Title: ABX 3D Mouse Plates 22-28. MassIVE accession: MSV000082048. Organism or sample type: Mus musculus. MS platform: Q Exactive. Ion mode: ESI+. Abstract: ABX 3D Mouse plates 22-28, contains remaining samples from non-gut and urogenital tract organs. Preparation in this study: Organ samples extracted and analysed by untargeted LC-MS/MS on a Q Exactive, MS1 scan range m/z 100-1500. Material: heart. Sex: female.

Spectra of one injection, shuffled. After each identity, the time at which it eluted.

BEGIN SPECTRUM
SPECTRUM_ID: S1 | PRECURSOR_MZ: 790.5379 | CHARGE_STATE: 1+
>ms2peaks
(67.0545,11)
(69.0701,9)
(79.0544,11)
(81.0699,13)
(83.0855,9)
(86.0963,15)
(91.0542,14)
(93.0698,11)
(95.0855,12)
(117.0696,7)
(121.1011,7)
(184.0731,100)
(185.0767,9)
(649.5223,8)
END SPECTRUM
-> Composition C45H77NO8P+; not identified further. Likely class: Glycerophospholipids. It comes off at 8.7 min.
Peaks: m/z 184.0731 C5H15NO4P+ | m/z 121.1011 C9H13+ | m/z 117.0696 C9H9+ | m/z 95.0855 C7H11+ | m/z 93.0698 C7H9+ | m/z 91.0542 C7H7+ | m/z 86.0963 C5H12N+ | m/z 83.0855 C6H11+ | m/z 81.0699 C6H9+ | m/z 79.0544 C6H7+ | m/z 69.0701 C5H9+ | m/z 67.0545 C5H7+

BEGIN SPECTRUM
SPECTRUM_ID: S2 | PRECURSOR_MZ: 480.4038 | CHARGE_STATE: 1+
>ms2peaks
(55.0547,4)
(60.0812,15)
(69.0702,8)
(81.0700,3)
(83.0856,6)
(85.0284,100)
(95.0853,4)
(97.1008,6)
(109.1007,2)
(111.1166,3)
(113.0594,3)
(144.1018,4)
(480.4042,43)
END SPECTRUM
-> Composition C29H54NO4+; not identified further. Likely class: Fatty Acyls. It comes off at 7.7 min.
Peaks: m/z 480.4042 C29H54NO4+ precursor | m/z 97.1008 C7H13+ | m/z 95.0853 C7H11+ | m/z 85.0284 C4H5O2+ | m/z 83.0856 C6H11+ | m/z 69.0702 C5H9+ | m/z 60.0812 C3H10N+ | m/z 55.0547 C4H7+

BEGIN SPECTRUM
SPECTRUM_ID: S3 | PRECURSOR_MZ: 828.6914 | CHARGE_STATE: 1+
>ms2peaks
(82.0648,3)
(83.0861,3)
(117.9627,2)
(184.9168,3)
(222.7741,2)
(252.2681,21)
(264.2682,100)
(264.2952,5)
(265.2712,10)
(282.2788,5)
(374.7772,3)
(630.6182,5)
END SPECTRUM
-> Lipid HexCer 42:1;O3 (C48H93NO9, [M+H]+); chains and positions are not fixed. It comes off at 9.9 min.
Peaks: m/z 630.6182 C42H80NO2+ | m/z 282.2788 C18H36NO+ | m/z 264.2682 C18H34N+ | m/z 252.2681 C17H34N+

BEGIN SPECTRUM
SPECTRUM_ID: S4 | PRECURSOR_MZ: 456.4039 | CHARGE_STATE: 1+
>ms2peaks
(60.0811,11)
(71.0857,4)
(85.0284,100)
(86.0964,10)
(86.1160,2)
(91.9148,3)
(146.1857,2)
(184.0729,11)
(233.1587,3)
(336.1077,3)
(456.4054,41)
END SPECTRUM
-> Composition C27H54NO4+; not identified further. Likely class: Fatty Acyls. It comes off at 8.2 min.
Peaks: m/z 456.4054 C27H54NO4+ precursor | m/z 86.0964 C5H12N+ | m/z 85.0284 C4H5O2+ | m/z 71.0857 C5H11+ | m/z 60.0811 C3H10N+

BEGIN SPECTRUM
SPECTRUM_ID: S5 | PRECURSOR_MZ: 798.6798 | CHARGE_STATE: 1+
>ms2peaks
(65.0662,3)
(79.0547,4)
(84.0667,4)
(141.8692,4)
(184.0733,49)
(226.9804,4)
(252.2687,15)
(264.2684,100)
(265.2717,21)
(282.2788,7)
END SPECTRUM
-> HexCer 18:1;O2/23:0, C47H91NO8, [M+H]+; hexosylceramide by its class-specific fragments. It comes off at 9.5 min.
Peaks: m/z 282.2788 C18H36NO+ | m/z 264.2684 C18H34N+ | m/z 252.2687 C17H34N+ | m/z 79.0547 C6H7+

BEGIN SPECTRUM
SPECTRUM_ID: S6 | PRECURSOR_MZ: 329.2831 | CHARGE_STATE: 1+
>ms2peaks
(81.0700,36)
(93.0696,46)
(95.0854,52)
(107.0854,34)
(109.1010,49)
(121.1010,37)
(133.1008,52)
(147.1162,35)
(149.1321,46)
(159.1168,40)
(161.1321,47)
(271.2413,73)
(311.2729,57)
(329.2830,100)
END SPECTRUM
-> Composition C23H37O+; not identified further. It comes off at 8.2 min.
Peaks: m/z 329.2830 C23H37O+ precursor | m/z 311.2729 C23H35+ loss of H2O | m/z 271.2413 C20H31+ loss of C3H6O | m/z 161.1321 C12H17+ | m/z 159.1168 C12H15+ | m/z 149.1321 C11H17+ | m/z 147.1162 C11H15+ | m/z 133.1008 C10H13+ | m/z 121.1010 C9H13+ | m/z 109.1010 C8H13+ | m/z 107.0854 C8H11+ | m/z 95.0854 C7H11+ | m/z 93.0696 C7H9+ | m/z 81.0700 C6H9+

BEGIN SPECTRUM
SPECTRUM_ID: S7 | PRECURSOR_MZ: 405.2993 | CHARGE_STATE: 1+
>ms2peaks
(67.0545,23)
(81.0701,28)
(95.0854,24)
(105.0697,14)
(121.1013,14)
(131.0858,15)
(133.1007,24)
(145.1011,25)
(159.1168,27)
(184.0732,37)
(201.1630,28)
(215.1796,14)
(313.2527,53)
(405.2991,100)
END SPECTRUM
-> Precursor ion composition C25H41O4+; no structure assigned. It comes off at 7.5 min.
Peaks: m/z 405.2991 C25H41O4+ precursor | m/z 313.2527 C22H33O+ loss of C3H8O3 | m/z 215.1796 C16H23+ | m/z 201.1630 C15H21+ | m/z 184.0732 C9H12O4+• | m/z 159.1168 C12H15+ | m/z 145.1011 C11H13+ | m/z 133.1007 C10H13+ | m/z 131.0858 C10H11+ | m/z 121.1013 C9H13+ | m/z 105.0697 C8H9+ | m/z 95.0854 C7H11+ | m/z 81.0701 C6H9+ | m/z 67.0545 C5H7+

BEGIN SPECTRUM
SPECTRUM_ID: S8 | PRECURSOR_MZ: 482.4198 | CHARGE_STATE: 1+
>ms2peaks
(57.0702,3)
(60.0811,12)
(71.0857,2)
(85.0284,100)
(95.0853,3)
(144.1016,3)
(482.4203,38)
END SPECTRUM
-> Composition C29H56NO4+; not identified further. It comes off at 8.3 min.
Peaks: m/z 482.4203 C29H56NO4+ precursor | m/z 85.0284 C4H5O2+ | m/z 60.0811 C3H10N+

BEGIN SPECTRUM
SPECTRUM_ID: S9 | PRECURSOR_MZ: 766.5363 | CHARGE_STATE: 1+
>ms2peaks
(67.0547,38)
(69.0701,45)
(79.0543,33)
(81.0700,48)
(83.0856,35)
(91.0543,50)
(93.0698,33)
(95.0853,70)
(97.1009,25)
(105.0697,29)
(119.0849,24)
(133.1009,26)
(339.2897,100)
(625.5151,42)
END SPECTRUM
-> Composition C43H77NO8P+; not identified further. It comes off at 9.3 min.
Peaks: m/z 339.2897 C21H39O3+ | m/z 133.1009 C10H13+ | m/z 119.0849 C9H11+ | m/z 105.0697 C8H9+ | m/z 97.1009 C7H13+ | m/z 95.0853 C7H11+ | m/z 93.0698 C7H9+ | m/z 91.0543 C7H7+ | m/z 83.0856 C6H11+ | m/z 81.0700 C6H9+ | m/z 79.0543 C6H7+ | m/z 69.0701 C5H9+ | m/z 67.0547 C5H7+

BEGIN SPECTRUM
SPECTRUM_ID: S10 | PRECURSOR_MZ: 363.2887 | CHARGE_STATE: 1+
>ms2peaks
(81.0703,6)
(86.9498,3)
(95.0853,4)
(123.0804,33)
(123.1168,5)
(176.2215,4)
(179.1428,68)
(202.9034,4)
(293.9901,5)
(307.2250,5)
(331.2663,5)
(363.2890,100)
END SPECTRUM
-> Composition C23H39O3+; not identified further. It comes off at 8.0 min.
Peaks: m/z 363.2890 C23H39O3+ precursor | m/z 179.1428 C12H19O+ | m/z 123.1168 C9H15+ | m/z 123.0804 C8H11O+ | m/z 95.0853 C7H11+ | m/z 81.0703 C6H9+
